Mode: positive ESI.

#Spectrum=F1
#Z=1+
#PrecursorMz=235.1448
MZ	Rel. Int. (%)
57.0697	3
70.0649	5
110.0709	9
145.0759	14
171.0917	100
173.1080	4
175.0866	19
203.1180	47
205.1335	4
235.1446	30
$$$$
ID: The ion is C13H19N2O2+. Estimated probability 0.95. RT 3.8 min.
Fragment ions: 70.0649 C4H8N+; 145.0759 C9H9N2+; 171.0917 C11H11N2+; 173.1080 C11H13N2+; 175.0866 C10H11N2O+; 203.1180 C12H15N2O+; 235.1446 C13H19N2O2+ precursor

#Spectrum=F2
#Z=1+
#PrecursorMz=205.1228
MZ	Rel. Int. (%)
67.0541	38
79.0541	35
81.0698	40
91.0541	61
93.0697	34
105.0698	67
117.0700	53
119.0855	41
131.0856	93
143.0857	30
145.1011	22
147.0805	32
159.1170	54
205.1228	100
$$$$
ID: The ion is C13H17O2+. Estimated probability 1.00. RT 3.8 min.
Fragment ions: 67.0541 C5H7+; 79.0541 C6H7+; 81.0698 C6H9+; 91.0541 C7H7+; 93.0697 C7H9+; 105.0698 C8H9+; 117.0700 C9H9+; 119.0855 C9H11+; 131.0856 C10H11+; 143.0857 C11H11+; 145.1011 C11H13+; 147.0805 C10H11O+; 159.1170 C12H15+; 205.1228 C13H17O2+ precursor
Candidates for C13H18O3 [M+H-H2O]+, with the chance of each: Harzianolide, CC=CC=CCC1=C(CC(C)O)C(=O)OC1 (9%); CC12C=CC3(OO1)C(C)(C)CC=CC3(C)O2 (4%); other (87%)

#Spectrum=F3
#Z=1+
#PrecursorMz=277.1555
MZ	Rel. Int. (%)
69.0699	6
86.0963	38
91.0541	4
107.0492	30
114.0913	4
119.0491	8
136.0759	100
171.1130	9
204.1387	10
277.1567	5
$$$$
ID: Level 2: Cyclo(Tyr-Leu) | C15H20N2O3 | [M+H]+ | CC(C)CC1NC(=O)C(Cc2ccc(O)cc2)NC1=O Isomers are not excluded. (Organic acids and derivatives / Carboxylic acids and derivatives). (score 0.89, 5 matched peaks). RT 3.9 min.
Fragment ions: 86.0963 C5H12N+; 107.0492 C7H7O+; 136.0759 C8H10NO+; 171.1130 C8H15N2O2+; 204.1387 C13H18NO+; 277.1567 C15H21N2O3+ precursor

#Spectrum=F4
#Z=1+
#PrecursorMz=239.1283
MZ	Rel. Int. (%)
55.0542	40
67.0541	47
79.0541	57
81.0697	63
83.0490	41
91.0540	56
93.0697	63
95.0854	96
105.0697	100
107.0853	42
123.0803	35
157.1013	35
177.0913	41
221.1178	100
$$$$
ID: Likely formula C13H18O4 ([M+H]+, ion C13H19O4+). Estimated probability 0.84. RT 3.9 min.
Fragment ions: 55.0542 C4H7+; 67.0541 C5H7+; 79.0541 C6H7+; 81.0697 C6H9+; 83.0490 C5H7O+; 91.0540 C7H7+; 93.0697 C7H9+; 95.0854 C7H11+; 105.0697 C8H9+; 107.0853 C8H11+; 123.0803 C8H11O+; 157.1013 C12H13+; 177.0913 C11H13O2+; 221.1178 C13H17O3+

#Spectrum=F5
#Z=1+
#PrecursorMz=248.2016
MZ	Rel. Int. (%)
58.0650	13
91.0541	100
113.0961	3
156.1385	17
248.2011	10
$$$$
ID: Likely formula C16H26NO ([M]+, ion C16H26NO+). Likely class: Benzene and substituted derivatives. Estimated probability 0.86. RT 3.9 min.
Fragment ions: 58.0650 C3H8N+; 91.0541 C7H7+; 156.1385 C9H18NO+; 248.2011 C16H26NO+ precursor
Candidates for C16H26NO [M]+, with the chance of each: CC(=O)CCCCC[N+](C)(C)Cc1ccccc1 (in silico) (23%); other (77%)

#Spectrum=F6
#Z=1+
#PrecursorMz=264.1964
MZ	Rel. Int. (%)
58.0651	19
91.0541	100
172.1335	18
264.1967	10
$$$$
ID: Likely formula C16H26NO2 ([M]+, ion C16H26NO2+). Likely class: Benzene and substituted derivatives. Estimated probability 0.91. RT 3.9 min.
Fragment ions: 58.0651 C3H8N+; 91.0541 C7H7+; 172.1335 C9H18NO2+; 264.1967 C16H26NO2+ precursor
Candidates for C16H26NO2 [M]+, with the chance of each: C[N+](C)(CCCCCCC(=O)O)Cc1ccccc1 (in silico) (18%); other (82%)

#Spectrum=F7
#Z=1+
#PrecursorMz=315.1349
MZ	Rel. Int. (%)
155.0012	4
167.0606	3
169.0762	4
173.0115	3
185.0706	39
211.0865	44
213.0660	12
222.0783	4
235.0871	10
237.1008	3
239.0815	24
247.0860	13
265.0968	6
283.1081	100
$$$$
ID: Likely formula C17H18N2O4 ([M+H]+, ion C17H19N2O4+). Likely class: Harmala alkaloids. Estimated probability 0.98. RT 4.0 min.
Fragment ions: 169.0762 C11H9N2+; 185.0706 C11H9N2O+; 211.0865 C13H11N2O+; 213.0660 C12H9N2O2+; 235.0871 C15H11N2O+; 239.0815 C14H11N2O2+; 247.0860 C16H11N2O+; 265.0968 C16H13N2O2+; 283.1081 C16H15N2O3+
Candidates for C17H18N2O4 [M+H]+, with the chance of each: COC(CC(=O)c1nccc2c1[nH]c1ccccc12)C(O)CO (in silico) (18%); other (82%)

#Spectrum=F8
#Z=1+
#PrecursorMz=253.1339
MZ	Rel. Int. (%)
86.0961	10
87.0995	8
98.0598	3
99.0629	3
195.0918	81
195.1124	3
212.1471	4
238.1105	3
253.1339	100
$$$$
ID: Likely formula C16H16N2O ([M+H]+, ion C16H17N2O+). Estimated probability 0.91. RT 4.0 min.
Fragment ions: 98.0598 C5H8NO+; 195.0918 C13H11N2+; 253.1339 C16H17N2O+ precursor

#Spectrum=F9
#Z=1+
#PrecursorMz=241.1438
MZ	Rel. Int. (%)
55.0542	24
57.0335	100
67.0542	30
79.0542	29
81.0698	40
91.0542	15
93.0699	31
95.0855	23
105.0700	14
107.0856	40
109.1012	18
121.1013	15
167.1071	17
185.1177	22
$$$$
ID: Likely formula C13H20O4 ([M+H]+, ion C13H21O4+). Estimated probability 0.95. RT 4.0 min.
Fragment ions: 55.0542 C4H7+; 57.0335 C3H5O+; 67.0542 C5H7+; 79.0542 C6H7+; 81.0698 C6H9+; 91.0542 C7H7+; 93.0699 C7H9+; 95.0855 C7H11+; 105.0700 C8H9+; 107.0856 C8H11+; 109.1012 C8H13+; 121.1013 C9H13+; 167.1071 C10H15O2+; 185.1177 C10H17O3+

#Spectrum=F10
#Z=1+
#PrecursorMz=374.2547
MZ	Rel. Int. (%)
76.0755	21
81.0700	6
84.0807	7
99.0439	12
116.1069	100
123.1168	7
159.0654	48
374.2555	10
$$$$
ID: Ion formula probably C19H36NO6+. Estimated probability 0.51. RT 4.1 min.
Fragment ions: 76.0755 C3H10NO+; 81.0700 C6H9+; 84.0807 C5H10N+; 99.0439 C5H7O2+; 116.1069 C6H14NO+; 123.1168 C9H15+; 159.0654 C7H11O4+; 374.2555 C19H36NO6+ precursor

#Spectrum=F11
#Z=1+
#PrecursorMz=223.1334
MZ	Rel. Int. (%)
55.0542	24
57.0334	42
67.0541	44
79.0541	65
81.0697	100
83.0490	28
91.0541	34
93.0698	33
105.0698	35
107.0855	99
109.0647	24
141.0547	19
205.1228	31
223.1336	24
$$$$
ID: The ion is C13H19O3+. Estimated probability 0.99. RT 4.1 min.
Fragment ions: 55.0542 C4H7+; 57.0334 C3H5O+; 67.0541 C5H7+; 79.0541 C6H7+; 81.0697 C6H9+; 83.0490 C5H7O+; 91.0541 C7H7+; 93.0698 C7H9+; 105.0698 C8H9+; 107.0855 C8H11+; 109.0647 C7H9O+; 141.0547 C7H9O3+; 205.1228 C13H17O2+; 223.1336 C13H19O3+ precursor

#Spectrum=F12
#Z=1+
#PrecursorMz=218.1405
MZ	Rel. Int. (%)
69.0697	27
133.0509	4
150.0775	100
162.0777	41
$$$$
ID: Likely formula C11H15N5 ([M+H]+, ion C11H16N5+). Estimated probability 0.97. RT 4.1 min.
Fragment ions: 69.0697 C5H9+; 133.0509 C6H5N4+; 150.0775 C6H8N5+; 162.0777 C7H8N5+
Candidates for C11H15N5 [M+H]+, with the chance of each: 9-methyl-N-(3-methylbut-2-enyl)purin-6-amine, CC(C)=CCNc1ncnc2c1ncn2C (50%); CC(C)=CCNc1ncnc2c1cnn2C (7%); 7-methyl-N-(3-methylbut-2-enyl)purin-6-amine, CC(C)=CCNc1ncnc2ncn(C)c12 (7%); other (36%)

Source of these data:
Organism or sample type: Streptomyces coelicolor
Instrument: Orbitrap ID-X
Run details: method: Orbitrap ID-X LC-MS/MS; extract: ethyl acetate
Study: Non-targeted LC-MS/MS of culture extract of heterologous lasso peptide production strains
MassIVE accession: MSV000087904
